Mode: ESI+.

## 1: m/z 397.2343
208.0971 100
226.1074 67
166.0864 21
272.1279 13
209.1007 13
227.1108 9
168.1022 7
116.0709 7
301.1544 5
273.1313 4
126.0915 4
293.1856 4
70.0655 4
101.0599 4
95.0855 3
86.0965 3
No annotation. tR 3.8 min.

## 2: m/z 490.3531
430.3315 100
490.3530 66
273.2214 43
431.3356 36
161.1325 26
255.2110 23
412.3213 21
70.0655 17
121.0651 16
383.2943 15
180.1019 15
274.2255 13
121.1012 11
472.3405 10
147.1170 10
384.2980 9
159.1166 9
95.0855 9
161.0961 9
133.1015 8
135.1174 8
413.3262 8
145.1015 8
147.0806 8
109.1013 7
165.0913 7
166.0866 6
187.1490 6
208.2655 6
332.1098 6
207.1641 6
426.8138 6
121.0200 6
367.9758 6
Fragment formulas: 430.3315 C27H44NO3+, 273.2214 C19H29O+. Ion C29H48NO5+, likely [M+H]+ of C29H47NO5; structure open. tR 3.7 min.
Possible structures for C29H47NO5 [M+H]+ (probability): 15% CC(=O)OC1CC(CO)CNC12OC1CC3C4CCC5CC(O)CCC5(C)C4CCC3(C)C1C2C (in silico); 3% CC(=O)OC1CCC2(C)C(CCC3C2CCC2(C)C3CC3OC4(NCC(CO)CC4O)C(C)C32)C1 (in silico); 82% not listed

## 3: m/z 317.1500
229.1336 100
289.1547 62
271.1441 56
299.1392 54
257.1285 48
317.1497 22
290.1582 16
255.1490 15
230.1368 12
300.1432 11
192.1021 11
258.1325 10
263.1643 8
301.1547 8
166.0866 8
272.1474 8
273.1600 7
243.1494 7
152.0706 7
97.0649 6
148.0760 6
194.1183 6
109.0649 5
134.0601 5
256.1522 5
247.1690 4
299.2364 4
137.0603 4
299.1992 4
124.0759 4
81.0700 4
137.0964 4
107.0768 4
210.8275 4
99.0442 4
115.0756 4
Main product ions: 299.1392 C17H19N2O3+, 289.1547 C16H21N2O3+, 271.1441 C16H19N2O2+, 229.1336 C14H17N2O+. Ion C17H21N2O4+, likely [M+H]+ of C17H20N2O4; structure open. tR 3.8 min.
Possible structures for C17H20N2O4 [M+H]+ (probability): 11% CCC1=C(C)C(=O)NC1=Cc1[nH]c(C=O)c(CCC(=O)O)c1C (in silico); 5% CCC1=C(C)C(=Cc2[nH]c(C=O)c(CCC(=O)O)c2C)NC1=O (in silico); 84% not listed

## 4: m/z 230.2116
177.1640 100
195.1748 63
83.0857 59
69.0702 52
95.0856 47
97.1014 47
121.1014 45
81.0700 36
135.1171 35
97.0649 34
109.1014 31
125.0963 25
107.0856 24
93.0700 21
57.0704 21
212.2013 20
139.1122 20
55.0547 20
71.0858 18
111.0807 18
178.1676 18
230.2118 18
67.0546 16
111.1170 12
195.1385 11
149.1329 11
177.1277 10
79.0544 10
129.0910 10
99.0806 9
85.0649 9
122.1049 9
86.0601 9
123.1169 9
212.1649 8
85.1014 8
Peaks explained: 195.1748 C13H23O+, 177.1640 C13H21+, 83.0857 C6H11+. Composition C13H28NO2+; not identified further. tR 3.9 min.

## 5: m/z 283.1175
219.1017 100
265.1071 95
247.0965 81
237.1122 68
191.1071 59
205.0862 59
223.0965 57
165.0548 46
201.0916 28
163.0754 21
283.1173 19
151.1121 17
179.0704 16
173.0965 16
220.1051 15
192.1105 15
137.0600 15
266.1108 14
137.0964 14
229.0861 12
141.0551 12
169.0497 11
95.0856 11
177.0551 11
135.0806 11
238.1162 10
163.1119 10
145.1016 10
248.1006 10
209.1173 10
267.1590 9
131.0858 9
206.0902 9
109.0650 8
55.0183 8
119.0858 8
Assigned ions: 265.1071 C14H17O5+, 247.0965 C14H15O4+, 237.1122 C13H17O4+, 219.1017 C13H15O3+, 205.0862 C12H13O3+, 191.1071 C12H15O2+. Ion C14H19O6+, likely [M+H]+ of C14H18O6; structure open. tR 3.9 min.

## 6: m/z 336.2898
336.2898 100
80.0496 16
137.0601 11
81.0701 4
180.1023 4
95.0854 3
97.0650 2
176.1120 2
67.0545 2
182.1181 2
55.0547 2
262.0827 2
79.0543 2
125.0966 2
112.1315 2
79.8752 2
Fragment formulas: 180.1023 C10H14NO2+, 137.0601 C8H9O2+, 81.0701 C6H9+, 80.0496 C5H6N+. Ion C21H38NO2+, likely [M]+ of C21H38NO2; structure open. tR 3.7 min.
Possible structures for C21H38NO2 [M]+ (probability): 18% OCC(O)CCCCCCCCCCCCCC[n+]1ccccc1 (in silico); 82% not listed

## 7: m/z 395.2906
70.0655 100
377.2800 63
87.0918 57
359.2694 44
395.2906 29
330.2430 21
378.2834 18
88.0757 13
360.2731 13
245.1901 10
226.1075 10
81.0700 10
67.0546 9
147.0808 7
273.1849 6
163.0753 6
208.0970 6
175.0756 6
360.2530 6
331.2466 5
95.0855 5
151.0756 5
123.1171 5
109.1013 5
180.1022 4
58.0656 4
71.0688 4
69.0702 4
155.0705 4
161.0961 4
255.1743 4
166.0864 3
Fragment formulas: 377.2800 C22H37N2O3+, 87.0918 C4H11N2+, 70.0655 C4H8N+. Ion C22H39N2O4+, likely [M+H]+ of C22H38N2O4; structure open. tR 3.8 min.

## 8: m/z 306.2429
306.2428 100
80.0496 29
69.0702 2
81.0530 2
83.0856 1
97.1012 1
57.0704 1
Peaks explained: 80.0496 C5H6N+, 69.0702 C5H9+. Composition C19H32NO2+; not identified further. tR 3.8 min.

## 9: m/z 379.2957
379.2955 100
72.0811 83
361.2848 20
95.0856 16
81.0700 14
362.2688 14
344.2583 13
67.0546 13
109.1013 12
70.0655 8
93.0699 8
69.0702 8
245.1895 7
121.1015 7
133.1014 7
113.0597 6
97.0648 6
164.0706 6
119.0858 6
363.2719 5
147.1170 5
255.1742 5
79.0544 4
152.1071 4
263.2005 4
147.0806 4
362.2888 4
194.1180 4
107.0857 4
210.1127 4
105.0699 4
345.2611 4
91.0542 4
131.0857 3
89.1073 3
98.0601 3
Fragments: 361.2848 C22H37N2O2+, 95.0856 C7H11+, 81.0700 C6H9+, 72.0811 C4H10N+. Ion C22H39N2O3+, likely [M+H]+ of C22H38N2O3; structure open. tR 3.8 min.

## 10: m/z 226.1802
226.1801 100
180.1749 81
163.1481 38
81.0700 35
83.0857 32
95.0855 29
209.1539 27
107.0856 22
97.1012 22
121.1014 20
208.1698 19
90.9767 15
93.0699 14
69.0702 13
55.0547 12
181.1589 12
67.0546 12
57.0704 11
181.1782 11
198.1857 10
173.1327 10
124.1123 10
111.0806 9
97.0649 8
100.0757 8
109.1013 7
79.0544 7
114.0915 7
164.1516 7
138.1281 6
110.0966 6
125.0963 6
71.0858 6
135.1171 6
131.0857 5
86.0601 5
Fragments: 180.1749 C12H22N+, 163.1481 C12H19+, 83.0857 C6H11+, 81.0700 C6H9+. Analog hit: FA 13:1;O2 | [M+H-H2O]+ | delta -0.9840 | +HN -O. That gives C13H24NO2+. Probably O replaced by NH (such as acid to amide); the site is not known. The scaffold is a hypothesis. tR 3.8 min.

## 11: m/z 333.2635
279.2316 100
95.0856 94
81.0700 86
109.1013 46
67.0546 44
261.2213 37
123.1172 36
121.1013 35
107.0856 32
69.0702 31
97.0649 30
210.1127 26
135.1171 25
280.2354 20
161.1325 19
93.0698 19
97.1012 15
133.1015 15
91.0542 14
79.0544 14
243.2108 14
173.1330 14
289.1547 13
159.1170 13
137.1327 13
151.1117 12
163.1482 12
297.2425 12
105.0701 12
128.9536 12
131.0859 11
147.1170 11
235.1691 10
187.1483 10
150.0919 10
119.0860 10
Fragment formulas: 279.2316 C18H31O2+, 95.0856 C7H11+. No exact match. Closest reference: 13,14-dihydro Prostaglandin F1-alpha, CCCCCC(O)CCC1C(O)CC(O)C1CCCCCCC(=O)O ([M+H]+ 359.2792), shifted by -26.0157 (-C2H2). Ion C18H37O5+, neutral C18H36O5. The scaffold is a hypothesis. tR 3.8 min.

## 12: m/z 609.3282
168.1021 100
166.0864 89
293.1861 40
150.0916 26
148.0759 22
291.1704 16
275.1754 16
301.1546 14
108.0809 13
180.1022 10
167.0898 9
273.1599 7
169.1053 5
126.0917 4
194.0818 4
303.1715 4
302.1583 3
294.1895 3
Peaks explained: 168.1021 C9H14NO2+, 166.0864 C9H12NO2+. Composition C33H45N4O7+; not identified further. Class: Tetrapyrroles and derivatives. tR 3.9 min.

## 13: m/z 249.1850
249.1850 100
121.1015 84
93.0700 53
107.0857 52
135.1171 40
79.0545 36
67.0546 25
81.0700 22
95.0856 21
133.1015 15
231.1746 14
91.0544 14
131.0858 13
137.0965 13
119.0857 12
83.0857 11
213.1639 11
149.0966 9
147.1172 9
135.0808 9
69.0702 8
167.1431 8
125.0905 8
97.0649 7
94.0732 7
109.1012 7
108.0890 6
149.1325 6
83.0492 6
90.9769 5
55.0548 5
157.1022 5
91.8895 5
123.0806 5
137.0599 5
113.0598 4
Peaks explained: 121.1015 C9H13+, 107.0857 C8H11+, 93.0700 C7H9+. Composition C16H25O2+; not identified further. tR 3.9 min.

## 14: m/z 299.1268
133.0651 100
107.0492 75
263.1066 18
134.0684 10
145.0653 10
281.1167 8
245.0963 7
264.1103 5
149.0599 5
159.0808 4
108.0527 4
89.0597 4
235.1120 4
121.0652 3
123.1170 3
Neutral losses: H4O2 (two waters) to 263.1066. [M+H]+ of Enterolactone (C18H18O4); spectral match. O=C1OCC(Cc2cccc(O)c2)C1Cc1cccc(O)c1. tR 3.8 min.

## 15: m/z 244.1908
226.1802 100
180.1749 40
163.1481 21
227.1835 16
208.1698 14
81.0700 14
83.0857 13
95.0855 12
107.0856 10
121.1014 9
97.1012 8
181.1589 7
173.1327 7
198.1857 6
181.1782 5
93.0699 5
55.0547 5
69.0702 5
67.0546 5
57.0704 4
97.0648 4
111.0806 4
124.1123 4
Fragments: 226.1802 C13H24NO2+, 180.1749 C12H22N+. Ion C13H26NO3+, likely [M+H]+ of C13H25NO3; structure open. tR 3.8 min.
Possible structures for C13H25NO3 [M+H]+ (probability): 21% 13-amino-13-oxotridecanoic acid, NC(=O)CCCCCCCCCCCC(=O)O (in silico); 79% not listed

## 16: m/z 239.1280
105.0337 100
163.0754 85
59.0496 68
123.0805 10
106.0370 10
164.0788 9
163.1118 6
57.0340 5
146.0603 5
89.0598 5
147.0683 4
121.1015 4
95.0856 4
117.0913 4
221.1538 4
Main product ions: 163.0754 C10H11O2+, 105.0337 C7H5O+. Ion C13H19O4+, likely [M+H]+ of C13H18O4; structure open. tR 3.9 min.
Possible structures for C13H18O4 [M+H]+ (probability): 14% 2-[2-(2-methoxyethoxy)ethoxy]-1-phenylethanone, COCCOCCOCC(=O)c1ccccc1; 9% 1-(2-hydroxypropoxy)propan-2-yl benzoate, CC(O)COCC(C)OC(=O)c1ccccc1; 77% not listed

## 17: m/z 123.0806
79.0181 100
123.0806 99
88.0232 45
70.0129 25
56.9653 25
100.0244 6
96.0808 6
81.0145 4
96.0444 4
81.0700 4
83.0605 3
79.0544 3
Ion C8H11O+, likely [M+H]+ of C8H10O; structure open. tR 3.7 min.

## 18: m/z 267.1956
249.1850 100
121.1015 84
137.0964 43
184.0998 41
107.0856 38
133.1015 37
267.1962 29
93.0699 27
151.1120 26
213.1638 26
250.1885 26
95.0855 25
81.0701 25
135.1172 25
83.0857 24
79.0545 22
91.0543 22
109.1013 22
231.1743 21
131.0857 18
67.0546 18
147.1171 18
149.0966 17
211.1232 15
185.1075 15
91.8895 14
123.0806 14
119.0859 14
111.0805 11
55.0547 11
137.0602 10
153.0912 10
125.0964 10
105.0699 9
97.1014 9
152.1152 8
Fragment formulas: 249.1850 C16H25O2+, 137.0964 C9H13O+, 121.1015 C9H13+, 107.0856 C8H11+. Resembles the [M+H-2H2O]+ spectrum of FA 18:2;O3 (m/z 293.2111); the precursor differs by -C2H2. Ion formula C16H27O3+. Treat the relationship as a lead only. tR 3.9 min.
